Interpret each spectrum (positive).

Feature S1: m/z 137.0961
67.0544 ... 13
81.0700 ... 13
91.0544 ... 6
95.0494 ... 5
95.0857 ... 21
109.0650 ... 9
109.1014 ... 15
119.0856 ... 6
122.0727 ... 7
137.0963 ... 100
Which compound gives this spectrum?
Composition C9H13O+; not identified further. Observed at 15.5 min.
Fragment ions: 67.0544 C5H7+; 81.0700 C6H9+; 91.0544 C7H7+; 95.0494 C6H7O+; 95.0857 C7H11+; 109.0650 C7H9O+; 109.1014 C8H13+; 119.0856 C9H11+; 122.0727 C8H10O+•; 137.0963 precursor

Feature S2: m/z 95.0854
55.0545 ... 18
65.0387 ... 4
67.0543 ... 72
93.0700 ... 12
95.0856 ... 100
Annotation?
Composition C7H11+; not identified further. Observed at 15.5 min.
Fragment ions: 55.0545 C4H7+; 65.0387 C5H5+; 67.0543 C5H7+; 95.0856 precursor

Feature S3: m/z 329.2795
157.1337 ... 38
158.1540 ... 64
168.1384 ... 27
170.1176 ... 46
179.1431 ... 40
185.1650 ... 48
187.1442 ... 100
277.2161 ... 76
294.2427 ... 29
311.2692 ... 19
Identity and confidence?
Tentative composition C18H37N2O3+. This ion alone may not settle the call. Observed at 15.5 min.
Fragment ions: 157.1337 C8H17N2O+; 158.1540 C9H20NO+; 168.1384 C10H18NO+; 170.1176 C9H16NO2+; 179.1431 C12H19O+; 185.1650 C10H21N2O+; 187.1442 C9H19N2O2+; 294.2427 C18H32NO2+; 311.2692 C18H35N2O2+

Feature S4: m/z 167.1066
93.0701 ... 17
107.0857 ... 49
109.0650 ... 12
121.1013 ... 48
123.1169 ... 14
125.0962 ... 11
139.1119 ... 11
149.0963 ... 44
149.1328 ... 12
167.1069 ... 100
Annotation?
Ion C10H15O2+, likely [M+H]+ of C10H14O2; structure open. Observed at 15.6 min.
Fragment ions: 93.0701 C7H9+; 107.0857 C8H11+; 109.0650 C7H9O+; 121.1013 C9H13+; 123.1169 C9H15+; 125.0962 C8H13O+; 139.1119 C9H15O+; 149.0963 C10H13O+; 167.1069 precursor

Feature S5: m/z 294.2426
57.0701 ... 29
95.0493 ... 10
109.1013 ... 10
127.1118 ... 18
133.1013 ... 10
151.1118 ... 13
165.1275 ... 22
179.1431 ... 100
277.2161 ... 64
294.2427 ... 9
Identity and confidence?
Composition C18H32NO2+; not identified further. Observed at 15.6 min.
Fragment ions: 57.0701 C4H9+; 95.0493 C6H7O+; 109.1013 C8H13+; 127.1118 C8H15O+; 133.1013 C10H13+; 151.1118 C10H15O+; 165.1275 C11H17O+; 179.1431 C12H19O+; 277.2161 C18H29O2+; 294.2427 precursor

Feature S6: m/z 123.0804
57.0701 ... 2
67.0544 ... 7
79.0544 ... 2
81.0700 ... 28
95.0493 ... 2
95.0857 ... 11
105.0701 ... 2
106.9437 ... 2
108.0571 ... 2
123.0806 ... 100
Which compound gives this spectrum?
Composition C8H11O+; not identified further. Class: Phenols. Observed at 15.6 min.
Fragment ions: 57.0701 C4H9+; 67.0544 C5H7+; 79.0544 C6H7+; 81.0700 C6H9+; 95.0493 C6H7O+; 95.0857 C7H11+; 105.0701 C8H9+; 123.0806 precursor

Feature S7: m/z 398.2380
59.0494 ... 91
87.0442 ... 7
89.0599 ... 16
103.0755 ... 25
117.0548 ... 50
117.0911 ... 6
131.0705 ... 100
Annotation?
Ion C17H36NO9+, likely [M+NH4]+ of C17H32O9; structure open. Observed at 15.5 min.
Fragment ions: 59.0494 C3H7O+; 87.0442 C4H7O2+; 89.0599 C4H9O2+; 103.0755 C5H11O2+; 117.0548 C5H9O3+; 117.0911 C6H13O2+; 131.0705 C6H11O3+

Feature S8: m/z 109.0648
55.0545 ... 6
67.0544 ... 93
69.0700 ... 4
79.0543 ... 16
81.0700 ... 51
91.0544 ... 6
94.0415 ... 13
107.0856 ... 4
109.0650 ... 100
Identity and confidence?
Composition C7H9O+; not identified further. Observed at 15.5 min.
Fragment ions: 55.0545 C4H7+; 67.0544 C5H7+; 79.0543 C6H7+; 81.0700 C6H9+; 91.0544 C7H7+; 94.0415 C6H6O+•; 109.0650 precursor

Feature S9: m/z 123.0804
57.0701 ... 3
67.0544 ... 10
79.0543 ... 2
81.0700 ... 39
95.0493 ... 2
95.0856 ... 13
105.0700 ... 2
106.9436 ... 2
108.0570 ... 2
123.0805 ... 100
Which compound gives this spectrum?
Composition C8H11O+; not identified further. Class: Phenols. Observed at 15.4 min.
Fragment ions: 57.0701 C4H9+; 67.0544 C5H7+; 79.0543 C6H7+; 81.0700 C6H9+; 95.0493 C6H7O+; 95.0856 C7H11+; 105.0700 C8H9+; 123.0805 precursor

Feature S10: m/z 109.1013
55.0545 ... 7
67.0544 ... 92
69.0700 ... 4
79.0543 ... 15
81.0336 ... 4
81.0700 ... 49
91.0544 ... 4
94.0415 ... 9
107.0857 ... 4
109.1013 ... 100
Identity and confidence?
Composition C8H13+; not identified further. Observed at 15.5 min.
Fragment ions: 55.0545 C4H7+; 67.0544 C5H7+; 69.0700 C5H9+; 79.0543 C6H7+; 81.0700 C6H9+; 109.1013 precursor

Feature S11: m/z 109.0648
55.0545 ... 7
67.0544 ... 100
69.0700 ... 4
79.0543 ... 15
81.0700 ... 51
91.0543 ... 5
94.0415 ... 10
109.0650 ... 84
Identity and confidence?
Composition C7H9O+; not identified further. Observed at 15.6 min.
Fragment ions: 55.0545 C4H7+; 67.0544 C5H7+; 79.0543 C6H7+; 81.0700 C6H9+; 91.0543 C7H7+; 94.0415 C6H6O+•; 109.0650 precursor

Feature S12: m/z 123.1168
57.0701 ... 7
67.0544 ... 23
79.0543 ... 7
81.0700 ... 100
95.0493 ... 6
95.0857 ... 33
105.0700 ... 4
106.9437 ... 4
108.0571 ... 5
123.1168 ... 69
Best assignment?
Composition C9H15+; not identified further. Observed at 15.5 min.
Fragment ions: 57.0701 C4H9+; 67.0544 C5H7+; 79.0543 C6H7+; 81.0700 C6H9+; 95.0857 C7H11+; 123.1168 precursor

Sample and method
Mass spectrometer: Q Exactive HF
Preparation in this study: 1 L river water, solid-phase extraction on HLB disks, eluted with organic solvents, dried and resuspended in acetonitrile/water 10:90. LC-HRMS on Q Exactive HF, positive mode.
Method: LC-HRMS Q Exactive HF, positive mode
Material: river surface water
Extract: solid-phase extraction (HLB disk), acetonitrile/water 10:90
Setting: river, Luxembourg monitoring
Dataset: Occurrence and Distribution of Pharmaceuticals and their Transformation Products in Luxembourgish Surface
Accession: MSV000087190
